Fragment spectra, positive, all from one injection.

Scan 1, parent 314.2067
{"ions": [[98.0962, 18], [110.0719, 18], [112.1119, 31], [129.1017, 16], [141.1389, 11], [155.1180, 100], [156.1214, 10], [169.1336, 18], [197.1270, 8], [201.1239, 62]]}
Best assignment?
Ion formula C15H28N3O4+; adduct and structure open. Class: Carboxylic acids and derivatives. Retention 2.5 min.
Annotated peaks: 201.1239 = C9H17N2O3+ | 197.1270 = C10H17N2O2+ | 169.1336 = C9H17N2O+ | 155.1180 = C8H15N2O+ | 141.1389 = C8H17N2+ | 129.1017 = C6H13N2O+ | 112.1119 = C7H14N+ | 110.0719 = C5H8N3+ | 98.0962 = C6H12N+

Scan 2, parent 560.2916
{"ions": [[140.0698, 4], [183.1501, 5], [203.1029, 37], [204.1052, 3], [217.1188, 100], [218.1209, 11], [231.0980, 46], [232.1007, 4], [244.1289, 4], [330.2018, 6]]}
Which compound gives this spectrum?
Ion C24H42N5O10+, likely [M+H]+ of C24H41N5O10; structure open. Retention 2.6 min.
Structure candidates for C24H41N5O10 [M+H]+, most likely first: 12% CCC(C)C(NC(=O)C(CCC(=O)O)NC(=O)C(N)C(C)O)C(=O)N1CCCC1C(=O)NC(C(=O)O)C(C)O (in silico) | 7% CC(C)CC(NC(=O)C(CCC(=O)O)NC(=O)C(N)C(C)O)C(=O)N1CCCC1C(=O)NC(C(=O)O)C(C)O (in silico) | 81% other
Annotated peaks: 244.1289 = C10H18N3O4+ | 231.0980 = C9H15N2O5+ | 217.1188 = C9H17N2O4+ | 203.1029 = C8H15N2O4+ | 183.1501 = C10H19N2O+

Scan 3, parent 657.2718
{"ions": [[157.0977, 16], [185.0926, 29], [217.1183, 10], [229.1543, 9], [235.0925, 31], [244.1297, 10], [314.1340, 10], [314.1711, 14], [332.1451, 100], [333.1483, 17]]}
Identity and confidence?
Ion formula C27H41N6O13+; adduct and structure open. Class: Peptidomimetics. Retention 2.6 min.
Annotated peaks: 314.1711 = C14H24N3O5+ | 244.1297 = C10H18N3O4+ | 229.1543 = C11H21N2O3+ | 185.0926 = C8H13N2O3+ | 157.0977 = C7H13N2O2+

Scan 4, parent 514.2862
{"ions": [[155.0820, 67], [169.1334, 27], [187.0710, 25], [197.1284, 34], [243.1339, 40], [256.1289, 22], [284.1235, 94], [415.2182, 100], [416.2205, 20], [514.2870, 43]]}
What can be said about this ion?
Ion C23H40N5O8+, likely [M+H]+ of C23H39N5O8; structure open. Retention 2.6 min.
Annotated peaks: 514.2870 = precursor | 415.2182 = C18H31N4O7+ (C5H9NO lost) | 256.1289 = C11H18N3O4+ | 243.1339 = C11H19N2O4+ | 197.1284 = C10H17N2O2+ | 187.0710 = C7H11N2O4+ | 169.1334 = C9H17N2O+ | 155.0820 = C7H11N2O2+

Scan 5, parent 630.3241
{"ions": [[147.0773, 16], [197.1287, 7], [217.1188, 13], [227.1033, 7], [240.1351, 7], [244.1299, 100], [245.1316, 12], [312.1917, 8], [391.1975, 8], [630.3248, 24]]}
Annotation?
Ion C30H44N7O8+, likely [M+H]+ of C30H43N7O8; structure open. Class: Polypeptides. Retention 2.6 min.
Structure candidates for C30H43N7O8 [M+H]+, most likely first: 23% NCCCCC(NC(=O)C1CCC(=O)N1)C(=O)NC(Cc1ccccc1)C(=O)N1CCCC1C(=O)NC(CCC(N)=O)C(=O)O (in silico) | 77% other
Annotated peaks: 630.3248 = precursor | 240.1351 = C11H18N3O3+ | 197.1287 = C10H17N2O2+ | 147.0773 = C5H11N2O3+

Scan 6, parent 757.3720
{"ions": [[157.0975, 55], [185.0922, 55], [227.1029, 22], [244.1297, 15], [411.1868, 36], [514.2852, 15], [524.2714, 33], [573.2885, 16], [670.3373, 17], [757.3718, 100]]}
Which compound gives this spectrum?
Ion C32H53N8O13+, likely [M+H]+ of C32H52N8O13; structure open. Class: Polypeptides. Retention 2.7 min.
Annotated peaks: 757.3718 = precursor | 185.0922 = C8H13N2O3+ | 157.0975 = C7H13N2O2+

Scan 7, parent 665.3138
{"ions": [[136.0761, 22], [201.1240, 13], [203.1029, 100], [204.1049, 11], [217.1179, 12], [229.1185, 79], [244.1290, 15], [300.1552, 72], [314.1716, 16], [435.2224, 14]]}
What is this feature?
Ion C30H45N6O11+, likely [M+H]+ of C30H44N6O11; structure open. Retention 2.7 min.
Structure candidates for C30H44N6O11 [M+H]+, most likely first: 10% CC(C)CC(N)C(=O)NC(CC(=O)O)C(=O)NC(C)C(=O)NC(Cc1ccc(O)cc1)C(=O)N1CCCC1C(=O)NC(CO)C(=O)O (in silico) | 90% other
Annotated peaks: 300.1552 = C13H22N3O5+ | 244.1290 = C10H18N3O4+ | 201.1240 = C9H17N2O3+ | 136.0761 = C8H10NO+

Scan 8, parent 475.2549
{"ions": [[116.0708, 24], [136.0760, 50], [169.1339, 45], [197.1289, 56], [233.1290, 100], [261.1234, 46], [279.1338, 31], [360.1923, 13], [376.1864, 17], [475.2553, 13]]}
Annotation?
Ion C24H35N4O6+, likely [M+H]+ of C24H34N4O6; structure open. Class: Polypeptides. Retention 2.8 min.
Structure candidates for C24H34N4O6 [M+H]+, most likely first: 23% CC(C)C(N)C(=O)N1CCCC1C(=O)NC(Cc1ccc(O)cc1)C(=O)N1CCCC1C(=O)O (in silico) | 77% other
Annotated peaks: 475.2553 = precursor | 376.1864 = C19H26N3O5+ (C5H9NO lost) | 360.1923 = C19H26N3O4+ | 279.1338 = C14H19N2O4+ | 261.1234 = C14H17N2O3+ | 233.1290 = C13H17N2O2+ | 197.1289 = C10H17N2O2+ | 169.1339 = C9H17N2O+ | 136.0760 = C8H10NO+ | 116.0708 = C5H10NO2+

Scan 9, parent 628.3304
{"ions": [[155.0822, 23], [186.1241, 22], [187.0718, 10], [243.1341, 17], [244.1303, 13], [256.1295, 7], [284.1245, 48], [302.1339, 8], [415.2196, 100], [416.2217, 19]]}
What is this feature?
Ion C27H46N7O10+, likely [M+H]+ of C27H45N7O10; structure open. Retention 2.8 min.
Structure candidates for C27H45N7O10 [M+H]+, most likely first: 8% CCC(C)C(NC(=O)C(CCC(=O)O)NC(=O)CNC(=O)C1CCCN1C(=O)C(NC(=O)C(N)CC(N)=O)C(C)C)C(=O)O (in silico) | 3% CC(C)CC(NC(=O)C(CCC(=O)O)NC(=O)CNC(=O)C1CCCN1C(=O)C(NC(=O)C(N)CC(N)=O)C(C)C)C(=O)O (in silico) | 89% other
Annotated peaks: 186.1241 = C8H16N3O2+ | 155.0822 = C7H11N2O2+

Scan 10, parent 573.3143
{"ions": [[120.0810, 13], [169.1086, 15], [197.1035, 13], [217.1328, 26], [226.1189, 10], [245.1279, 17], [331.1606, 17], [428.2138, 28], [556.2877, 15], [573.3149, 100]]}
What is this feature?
Ion C27H41N8O6+, likely [M+H]+ of C27H40N8O6; structure open. Class: Polypeptides. Retention 2.8 min.
Annotated peaks: 573.3149 = precursor | 556.2877 = C27H38N7O6+ (NH3 lost) | 226.1189 = C10H16N3O3+ | 217.1328 = C13H17N2O+ | 169.1086 = C7H13N4O+ | 120.0810 = C8H10N+

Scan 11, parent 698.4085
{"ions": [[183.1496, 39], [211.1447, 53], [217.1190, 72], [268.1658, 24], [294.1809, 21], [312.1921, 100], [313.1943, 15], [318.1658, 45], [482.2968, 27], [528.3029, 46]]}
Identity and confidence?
Ion C32H56N7O10+, likely [M+H]+ of C32H55N7O10; structure open. Class: Polypeptides. Retention 2.9 min.
Annotated peaks: 268.1658 = C13H22N3O3+ | 211.1447 = C11H19N2O2+ | 183.1496 = C10H19N2O+

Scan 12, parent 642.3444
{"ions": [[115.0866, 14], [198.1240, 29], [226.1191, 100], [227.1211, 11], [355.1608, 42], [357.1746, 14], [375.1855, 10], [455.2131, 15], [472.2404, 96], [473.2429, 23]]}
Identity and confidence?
Ion C28H48N7O10+, likely [M+H]+ of C28H47N7O10; structure open. Class: Polypeptides. Retention 3.0 min.
Structure candidates for C28H47N7O10 [M+H]+, most likely first: 10% CCC(C)C(NC(=O)CN)C(=O)N1CCCC1C(=O)NC(CCC(N)=O)C(=O)NC(CCC(=O)O)C(=O)NC(C(=O)O)C(C)C (in silico) | 90% other
Annotated peaks: 226.1191 = C10H16N3O3+ | 198.1240 = C9H16N3O2+ | 115.0866 = C5H11N2O+

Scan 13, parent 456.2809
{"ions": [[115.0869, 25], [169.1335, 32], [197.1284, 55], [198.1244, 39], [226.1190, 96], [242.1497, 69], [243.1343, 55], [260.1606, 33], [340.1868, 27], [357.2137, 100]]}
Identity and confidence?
Ion C21H38N5O6+, likely [M+H]+ of C21H37N5O6; structure open. Retention 3.0 min.
Structure candidates for C21H37N5O6 [M+H]+, most likely first: 15% CC(C)CC(NC(=O)C(CCC(N)=O)NC(=O)C1CCCN1C(=O)C(N)C(C)C)C(=O)O (in silico) | 5% CCC(C)C(NC(=O)C(CCC(N)=O)NC(=O)C1CCCN1C(=O)C(N)C(C)C)C(=O)O (in silico) | 80% other
Annotated peaks: 357.2137 = C16H29N4O5+ (C5H9NO lost) | 340.1868 = C16H26N3O5+ | 260.1606 = C11H22N3O4+ | 243.1343 = C11H19N2O4+ | 242.1497 = C11H20N3O3+ | 226.1190 = C10H16N3O3+ | 198.1244 = C9H16N3O2+ | 197.1284 = C10H17N2O2+ | 169.1335 = C9H17N2O+ | 115.0869 = C5H11N2O+

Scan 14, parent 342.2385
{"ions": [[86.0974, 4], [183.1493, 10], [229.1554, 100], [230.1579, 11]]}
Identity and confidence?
Putatively diprotin A (C17H31N3O4, [M+H]+): CCC(C)C(N)C(=O)N1CCCC1C(=O)NC(C(=O)O)C(C)CC A positional isomer or stereoisomer could give the same spectrum. Retention 3.0 min.
Annotated peaks: 229.1554 = C11H21N2O3+ | 183.1493 = C10H19N2O+ | 86.0974 = C5H12N+

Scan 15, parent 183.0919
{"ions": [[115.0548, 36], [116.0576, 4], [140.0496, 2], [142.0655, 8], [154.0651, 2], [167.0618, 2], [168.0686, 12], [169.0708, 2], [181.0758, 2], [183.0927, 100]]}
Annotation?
Level 2: Harman | C12H10N2 | [M+H]+ | Cc1nccc2c1[nH]c1ccccc12. Class: Alkaloids and derivatives > Harmala alkaloids. Retention 3.0 min.
Annotated peaks: 183.0927 = precursor | 167.0618 = C11H7N2+ (CH4 lost) | 154.0651 = C11H8N+ (CH3N lost) | 142.0655 = C10H8N+ (C2H3N lost) | 140.0496 = C10H6N+ (C2H5N lost) | 115.0548 = C9H7+ (C3H4N2 lost)

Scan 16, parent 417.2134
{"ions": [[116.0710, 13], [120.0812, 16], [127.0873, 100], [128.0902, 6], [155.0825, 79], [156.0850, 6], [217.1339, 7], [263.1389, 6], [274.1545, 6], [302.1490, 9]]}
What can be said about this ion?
Ion C21H29N4O5+, likely [M+H]+ of C21H28N4O5; structure open. Class: Polypeptides. Retention 3.1 min.
Structure candidates for C21H28N4O5 [M+H]+, most likely first: 21% NCC(=O)N1CCCC1C(=O)NC(Cc1ccccc1)C(=O)N1CCCC1C(=O)O (in silico) | 79% other
Annotated peaks: 302.1490 = C16H20N3O3+ | 274.1545 = C15H20N3O2+ | 263.1389 = C14H19N2O3+ | 217.1339 = C13H17N2O+ | 155.0825 = C7H11N2O2+ | 127.0873 = C6H11N2O+ | 120.0812 = C8H10N+ | 116.0710 = C5H10NO2+

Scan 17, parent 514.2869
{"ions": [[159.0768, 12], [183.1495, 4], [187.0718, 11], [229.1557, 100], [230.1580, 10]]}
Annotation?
Ion formula C23H40N5O8+; adduct and structure open. Retention 3.1 min.
Annotated peaks: 229.1557 = C11H21N2O3+ | 187.0718 = C7H11N2O4+ | 183.1495 = C10H19N2O+ | 159.0768 = C6H11N2O3+

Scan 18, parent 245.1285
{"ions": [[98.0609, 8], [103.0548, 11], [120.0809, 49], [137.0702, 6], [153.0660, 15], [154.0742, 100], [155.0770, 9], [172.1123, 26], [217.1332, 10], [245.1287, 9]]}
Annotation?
Ion formula C14H17N2O2+; adduct and structure open. Class: Carboxylic acids and derivatives. Retention 3.1 min.
Annotated peaks: 245.1287 = precursor | 217.1332 = C13H17N2O+ (CO lost) | 172.1123 = C12H14N+ (C2H3NO2 lost) | 153.0660 = C7H9N2O2+ (C7H8 lost) | 137.0702 = C7H9N2O+ | 120.0809 = C8H10N+ | 103.0548 = C8H7+ | 98.0609 = C5H8NO+

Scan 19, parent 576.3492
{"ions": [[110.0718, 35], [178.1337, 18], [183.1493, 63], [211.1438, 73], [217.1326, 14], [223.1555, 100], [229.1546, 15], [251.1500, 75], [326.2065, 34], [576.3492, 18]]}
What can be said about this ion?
Ion C28H46N7O6+, likely [M+H]+ of C28H45N7O6; structure open. Class: Polypeptides. Retention 3.2 min.
Structure candidates for C28H45N7O6 [M+H]+, most likely first: 13% CC(C)CC(NC(=O)C1CCCN1C(=O)C(CC(C)C)NC(=O)C(N)Cc1cnc[nH]1)C(=O)N1CCCC1C(=O)O | 4% CCC(C)C(NC(=O)C1CCCN1C(=O)C(NC(=O)C(N)Cc1cnc[nH]1)C(C)CC)C(=O)N1CCCC1C(=O)O (in silico) | 3% CCC(C)C(NC(=O)C(N)Cc1cnc[nH]1)C(=O)N1CCCC1C(=O)NC(CC(C)C)C(=O)N1CCCC1C(=O)O (in silico) | 80% other
Annotated peaks: 576.3492 = precursor | 229.1546 = C11H21N2O3+ | 217.1326 = C13H17N2O+ | 211.1438 = C11H19N2O2+ | 183.1493 = C10H19N2O+ | 178.1337 = C10H16N3+ | 110.0718 = C5H8N3+

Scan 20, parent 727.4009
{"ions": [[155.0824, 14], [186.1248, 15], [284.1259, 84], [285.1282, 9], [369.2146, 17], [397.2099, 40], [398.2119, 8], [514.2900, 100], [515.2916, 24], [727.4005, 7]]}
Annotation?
Ion C32H55N8O11+, likely [M+H]+ of C32H54N8O11; structure open. Class: Carboxylic acids and derivatives. Retention 3.2 min.
Structure candidates for C32H54N8O11 [M+H]+, most likely first: 8% CCC(C)C(NC(=O)C(CCC(=O)O)NC(=O)CNC(=O)C1CCCN1C(=O)C(NC(=O)C(N)CC(N)=O)C(C)C)C(=O)NC(C(=O)O)C(C)C (in silico) | 3% CC(C)CC(NC(=O)C(CCC(=O)O)NC(=O)CNC(=O)C1CCCN1C(=O)C(NC(=O)C(N)CC(N)=O)C(C)C)C(=O)NC(C(=O)O)C(C)C (in silico) | 89% other
Annotated peaks: 727.4005 = precursor | 186.1248 = C8H16N3O2+ | 155.0824 = C7H11N2O2+

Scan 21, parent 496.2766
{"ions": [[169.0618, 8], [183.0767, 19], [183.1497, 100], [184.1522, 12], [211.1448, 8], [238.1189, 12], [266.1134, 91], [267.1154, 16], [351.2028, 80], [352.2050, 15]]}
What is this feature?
Ion C23H38N5O7+, likely [M+H]+ of C23H37N5O7; structure open. Class: Polypeptides. Retention 3.3 min.
Structure candidates for C23H37N5O7 [M+H]+, most likely first: 15% CCC(C)C(NC(=O)C1CCCN1C(=O)CNC(=O)C1CCC(=O)N1)C(=O)NC(C(=O)O)C(C)C (in silico) | 4% CC(C)CC(NC(=O)C1CCCN1C(=O)CNC(=O)C1CCC(=O)N1)C(=O)NC(C(=O)O)C(C)C (in silico) | 81% other
Annotated peaks: 266.1134 = C12H16N3O4+ | 238.1189 = C11H16N3O3+ | 211.1448 = C11H19N2O2+ | 183.1497 = C10H19N2O+ | 183.0767 = C8H11N2O3+ | 169.0618 = C7H9N2O3+

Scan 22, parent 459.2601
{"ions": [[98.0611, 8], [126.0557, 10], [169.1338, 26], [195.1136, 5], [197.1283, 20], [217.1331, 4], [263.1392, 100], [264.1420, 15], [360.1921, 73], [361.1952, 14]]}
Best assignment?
Ion C24H35N4O5+, likely [M+H]+ of C24H34N4O5; structure open. Class: Polypeptides. Retention 3.3 min.
Structure candidates for C24H34N4O5 [M+H]+, most likely first: 23% CC(C)C(N)C(=O)N1CCCC1C(=O)N1CCCC1C(=O)NC(Cc1ccccc1)C(=O)O (in silico) | 77% other
Annotated peaks: 360.1921 = C19H26N3O4+ (C5H9NO lost) | 263.1392 = C14H19N2O3+ | 217.1331 = C13H17N2O+ | 197.1283 = C10H17N2O2+ | 195.1136 = C10H15N2O2+ | 169.1338 = C9H17N2O+ | 126.0557 = C6H8NO2+ | 98.0611 = C5H8NO+

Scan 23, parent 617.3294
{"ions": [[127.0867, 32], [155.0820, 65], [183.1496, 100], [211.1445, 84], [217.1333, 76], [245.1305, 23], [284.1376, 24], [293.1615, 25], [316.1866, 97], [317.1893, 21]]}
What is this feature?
Ion C30H45N6O8+, likely [M+H]+ of C30H44N6O8; structure open. Class: Polypeptides. Retention 3.5 min.
Annotated peaks: 217.1333 = C13H17N2O+ | 211.1445 = C11H19N2O2+ | 183.1496 = C10H19N2O+ | 155.0820 = C7H11N2O2+ | 127.0867 = C6H11N2O+

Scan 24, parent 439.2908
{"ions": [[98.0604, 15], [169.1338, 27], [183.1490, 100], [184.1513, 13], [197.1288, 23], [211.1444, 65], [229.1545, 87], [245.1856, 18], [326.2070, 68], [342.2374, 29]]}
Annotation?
Ion C22H39N4O5+, likely [M+H]+ of C22H38N4O5; structure open. Class: Polypeptides. Retention 3.6 min.
Structure candidates for C22H38N4O5 [M+H]+, most likely first: 9% CC(C)CC(N)C(=O)N1CCCC1C(=O)N1CCCC1C(=O)NC(CC(C)C)C(=O)O | 7% CCC(C)C(N)C(=O)N1CCCC1C(=O)N1CCCC1C(=O)NC(CC(C)C)C(=O)O (in silico) | 4% CCC(C)C(NC(=O)C1CCCN1C(=O)C1CCCN1C(=O)C(N)CC(C)C)C(=O)O (in silico) | 4% CCC(C)C(N)C(=O)N1CCCC1C(=O)N1CCCC1C(=O)NC(C(=O)O)C(C)CC (in silico) | 76% other
Annotated peaks: 342.2374 = C17H32N3O4+ (C5H7NO lost) | 326.2070 = C16H28N3O4+ | 245.1856 = C12H25N2O3+ | 229.1545 = C11H21N2O3+ | 211.1444 = C11H19N2O2+ | 197.1288 = C10H17N2O2+ | 183.1490 = C10H19N2O+ | 169.1338 = C9H17N2O+ | 98.0604 = C5H8NO+

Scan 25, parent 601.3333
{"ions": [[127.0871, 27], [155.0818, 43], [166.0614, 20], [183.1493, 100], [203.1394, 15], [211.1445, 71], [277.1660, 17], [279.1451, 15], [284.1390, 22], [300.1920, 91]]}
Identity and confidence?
Ion C30H45N6O7+, likely [M+H]+ of C30H44N6O7; structure open. Class: Polypeptides. Retention 3.6 min.
Structure candidates for C30H44N6O7 [M+H]+, most likely first: 8% CC(C)CC(NC(=O)C1CCCN1C(=O)C(Cc1ccccc1)NC(=O)C1CCCN1C(=O)CN)C(=O)NC(C)C(=O)O (in silico) | 4% CCC(C)C(NC(=O)C1CCCN1C(=O)C(Cc1ccccc1)NC(=O)C1CCCN1C(=O)CN)C(=O)NC(C)C(=O)O (in silico) | 88% other
Annotated peaks: 300.1920 = C14H26N3O4+ | 284.1390 = C16H18N3O2+ | 211.1445 = C11H19N2O2+ | 203.1394 = C9H19N2O3+ | 183.1493 = C10H19N2O+ | 166.0614 = C7H8N3O2+ | 155.0818 = C7H11N2O2+ | 127.0871 = C6H11N2O+

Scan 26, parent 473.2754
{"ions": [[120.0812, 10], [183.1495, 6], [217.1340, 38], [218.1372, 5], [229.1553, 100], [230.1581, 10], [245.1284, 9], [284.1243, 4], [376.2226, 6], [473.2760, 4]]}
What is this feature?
Ion C25H37N4O5+, likely [M+H]+ of C25H36N4O5; structure open. Class: Polypeptides. Retention 3.6 min.
Structure candidates for C25H36N4O5 [M+H]+, most likely first: 19% CCC(C)C(NC(=O)C1CCCN1C(=O)C(Cc1ccccc1)NC(=O)C1CCCN1)C(=O)O (in silico) | 3% CC(C)CC(NC(=O)C1CCCN1C(=O)C(Cc1ccccc1)NC(=O)C1CCCN1)C(=O)O (in silico) | 78% other
Annotated peaks: 473.2760 = precursor | 376.2226 = C20H30N3O4+ (C5H7NO lost) | 245.1284 = C14H17N2O2+ | 229.1553 = C11H21N2O3+ | 217.1340 = C13H17N2O+ | 183.1495 = C10H19N2O+ | 120.0812 = C8H10N+

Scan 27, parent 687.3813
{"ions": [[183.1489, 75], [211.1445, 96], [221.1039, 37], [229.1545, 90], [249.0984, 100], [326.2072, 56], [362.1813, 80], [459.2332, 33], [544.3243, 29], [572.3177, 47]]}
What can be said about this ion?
Ion C33H51N8O8+, likely [M+H]+ of C33H50N8O8; structure open. Class: Polypeptides. Retention 3.7 min.
Annotated peaks: 211.1445 = C11H19N2O2+ | 183.1489 = C10H19N2O+

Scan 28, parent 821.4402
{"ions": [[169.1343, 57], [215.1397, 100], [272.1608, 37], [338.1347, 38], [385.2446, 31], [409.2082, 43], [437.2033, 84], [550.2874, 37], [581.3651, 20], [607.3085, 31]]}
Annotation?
Ion C38H61N8O12+, likely [M+H]+ of C38H60N8O12; structure open. Class: Polypeptides. Retention 3.7 min.
Structure candidates for C38H60N8O12 [M+H]+, most likely first: 20% CC(C)CC(NC(=O)C(NC(=O)C1CCCN1C(=O)C(CCC(=O)O)NC(=O)C1CCC(=O)N1)C(C)C)C(=O)NCC(=O)N1CCCC1C(=O)NC(C(=O)O)C(C)C (in silico) | 80% other
Annotated peaks: 215.1397 = C10H19N2O3+ | 169.1343 = C9H17N2O+

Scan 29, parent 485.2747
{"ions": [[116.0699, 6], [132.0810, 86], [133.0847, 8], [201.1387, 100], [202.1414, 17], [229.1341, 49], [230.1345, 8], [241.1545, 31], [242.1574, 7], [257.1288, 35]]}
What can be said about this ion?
Ion C26H37N4O5+, likely [M+H]+ of C26H36N4O5; structure open. Retention 3.9 min.
Annotated peaks: 257.1288 = C15H17N2O2+ | 241.1545 = C12H21N2O3+ | 229.1341 = C14H17N2O+ | 201.1387 = C13H17N2+ | 132.0810 = C9H10N+ | 116.0699 = C5H10NO2+

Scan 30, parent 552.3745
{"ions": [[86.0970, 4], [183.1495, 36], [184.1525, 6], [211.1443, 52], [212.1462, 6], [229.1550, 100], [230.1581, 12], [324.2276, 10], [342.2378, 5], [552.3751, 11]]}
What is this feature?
Ion C28H50N5O6+, likely [M+H]+ of C28H49N5O6; structure open. Retention 4.0 min.
Structure candidates for C28H49N5O6 [M+H]+, most likely first: 33% CC(C)CC(N)C(=O)N1CCCC1C(=O)NC(CC(C)C)C(=O)N1CCCC1C(=O)NC(CC(C)C)C(=O)O | 10% CCC(C)C(N)C(=O)N1CCCC1C(=O)NC(C(=O)N1CCCC1C(=O)NC(C(=O)O)C(C)CC)C(C)CC (in silico) | 57% other
Annotated peaks: 552.3751 = precursor | 229.1550 = C11H21N2O3+ | 211.1443 = C11H19N2O2+ | 183.1495 = C10H19N2O+ | 86.0970 = C5H12N+

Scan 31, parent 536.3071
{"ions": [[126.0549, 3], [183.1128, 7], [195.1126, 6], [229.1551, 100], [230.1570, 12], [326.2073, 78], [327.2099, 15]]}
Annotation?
Ion C26H42N5O7+, likely [M+H]+ of C26H41N5O7; structure open. Class: Polypeptides. Retention 4.0 min.
Structure candidates for C26H41N5O7 [M+H]+, most likely first: 10% CCC(C)C(NC(=O)C1CCCN1C(=O)C1CCCN1C(=O)C(NC(=O)C1CCC(=O)N1)C(C)C)C(=O)O (in silico) | 6% CC(C)CC(NC(=O)C1CCCN1C(=O)C1CCCN1C(=O)C(NC(=O)C1CCC(=O)N1)C(C)C)C(=O)O (in silico) | 84% other
Annotated peaks: 229.1551 = C11H21N2O3+ | 195.1126 = C10H15N2O2+ | 183.1128 = C9H15N2O2+

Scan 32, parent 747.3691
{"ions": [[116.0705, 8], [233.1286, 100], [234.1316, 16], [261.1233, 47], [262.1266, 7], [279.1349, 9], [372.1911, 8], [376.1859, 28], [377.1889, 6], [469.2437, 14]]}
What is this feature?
Ion C39H51N6O9+, likely [M+H]+ of C39H50N6O9; structure open. Class: Polypeptides. Retention 4.3 min.
Annotated peaks: 261.1233 = C14H17N2O3+ | 233.1286 = C13H17N2O2+ | 116.0705 = C5H10NO2+

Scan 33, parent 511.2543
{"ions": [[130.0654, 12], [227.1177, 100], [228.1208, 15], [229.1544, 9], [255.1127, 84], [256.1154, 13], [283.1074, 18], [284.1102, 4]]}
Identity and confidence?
Ion C27H35N4O6+, likely [M+H]+ of C27H34N4O6; structure open. Retention 4.4 min.
Annotated peaks: 283.1074 = C16H15N2O3+ | 255.1127 = C15H15N2O2+ | 229.1544 = C11H21N2O3+ | 227.1177 = C14H15N2O+ | 130.0654 = C9H8N+

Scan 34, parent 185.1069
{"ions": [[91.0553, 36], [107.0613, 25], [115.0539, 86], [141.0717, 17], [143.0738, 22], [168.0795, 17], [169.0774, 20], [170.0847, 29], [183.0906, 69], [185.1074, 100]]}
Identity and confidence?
Ion C12H13N2+, likely [M+H]+ of C12H12N2; structure open. Retention 4.5 min.
Structure candidates for C12H12N2 [M+H]+, most likely first: 4% 2-benzyl-5-methylpyrazine, Cc1cnc(Cc2ccccc2)cn1 | 4% 2-benzyl-3-methylpyrazine, Cc1nccnc1Cc1ccccc1 | 3% 2,3-dimethyl-5-phenylpyrazine, Cc1ncc(-c2ccccc2)nc1C | 89% other
Annotated peaks: 185.1074 = precursor | 169.0774 = C11H9N2+ (CH4 lost) | 168.0795 = C12H10N+ (NH3 lost) | 141.0717 = C11H9+ (CH4N2 lost) | 115.0539 = C9H7+ (C3H6N2 lost) | 107.0613 = C6H7N2+ (C6H6 lost) | 91.0553 = C7H7+ (C5H6N2 lost)

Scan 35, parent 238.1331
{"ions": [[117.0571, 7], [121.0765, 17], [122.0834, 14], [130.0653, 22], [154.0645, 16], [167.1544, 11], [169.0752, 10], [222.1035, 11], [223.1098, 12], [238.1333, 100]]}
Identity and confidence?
Ion formula C15H16N3+; adduct and structure open. Retention 4.7 min.
Annotated peaks: 238.1333 = precursor | 222.1035 = C14H12N3+ (CH4 lost) | 169.0752 = C11H9N2+ (C4H7N lost) | 154.0645 = C11H8N+ (C4H8N2 lost) | 130.0653 = C9H8N+ | 121.0765 = C7H9N2+

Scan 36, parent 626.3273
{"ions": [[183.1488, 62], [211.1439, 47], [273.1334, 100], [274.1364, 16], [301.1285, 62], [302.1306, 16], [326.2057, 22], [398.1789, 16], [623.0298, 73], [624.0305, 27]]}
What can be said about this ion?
Ion C31H44N7O7+, likely [M+H]+ of C31H43N7O7; structure open. Retention 4.7 min.
Annotated peaks: 211.1439 = C11H19N2O2+ | 183.1488 = C10H19N2O+

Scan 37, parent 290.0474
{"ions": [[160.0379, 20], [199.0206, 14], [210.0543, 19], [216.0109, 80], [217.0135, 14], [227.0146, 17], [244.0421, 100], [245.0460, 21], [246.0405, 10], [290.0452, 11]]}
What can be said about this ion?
Ion C14H12NO4S+, likely [M+H]+ of C14H11NO4S; structure open. Class: Naphthalenes. Retention 4.7 min.
Structure candidates for C14H11NO4S [M+H]+, most likely first: 20% O=C1C2=C(SCCC(C(=O)O)N2)C(=O)c2ccccc21 (in silico) | 80% other
Annotated peaks: 290.0452 = precursor | 244.0421 = C13H10NO2S+ (CH2O2 lost) | 227.0146 = C13H7O2S+ (CH5NO2 lost) | 216.0109 = C11H6NO2S+ (C3H6O2 lost) | 210.0543 = C13H8NO2+ (CH4O2S lost) | 199.0206 = C12H7OS+ (C2H5NO3 lost) | 160.0379 = C9H6NO2+

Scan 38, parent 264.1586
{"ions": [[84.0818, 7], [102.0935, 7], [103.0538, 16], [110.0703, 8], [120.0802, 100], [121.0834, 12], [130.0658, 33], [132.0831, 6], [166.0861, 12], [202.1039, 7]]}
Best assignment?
Ion C15H22NO3+, likely [M+H]+ of C15H21NO3; structure open. Class: Carboxylic acids and derivatives. Retention 4.9 min.
Structure candidates for C15H21NO3 [M+H]+, most likely first: 14% 2-(4-methylpentanoylamino)-3-phenylpropanoic acid, CC(C)CCC(=O)NC(Cc1ccccc1)C(=O)O | 4% Phe-C6:0, CCCCCC(=O)NC(Cc1ccccc1)C(=O)O | 82% other
Annotated peaks: 166.0861 = C9H12NO2+ (C6H10O lost) | 130.0658 = C9H8N+ | 120.0802 = C8H10N+ | 103.0538 = C8H7+ | 84.0818 = C5H10N+

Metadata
Source given for the study: environmental samples
Acquired on: maXis
Preparation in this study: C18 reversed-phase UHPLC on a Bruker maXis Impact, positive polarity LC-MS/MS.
Setting: cave
Material: bacterial isolate
Data set: Cave Bacteria Metabolic Profiling
Tags: Cave Bacteria
Accession: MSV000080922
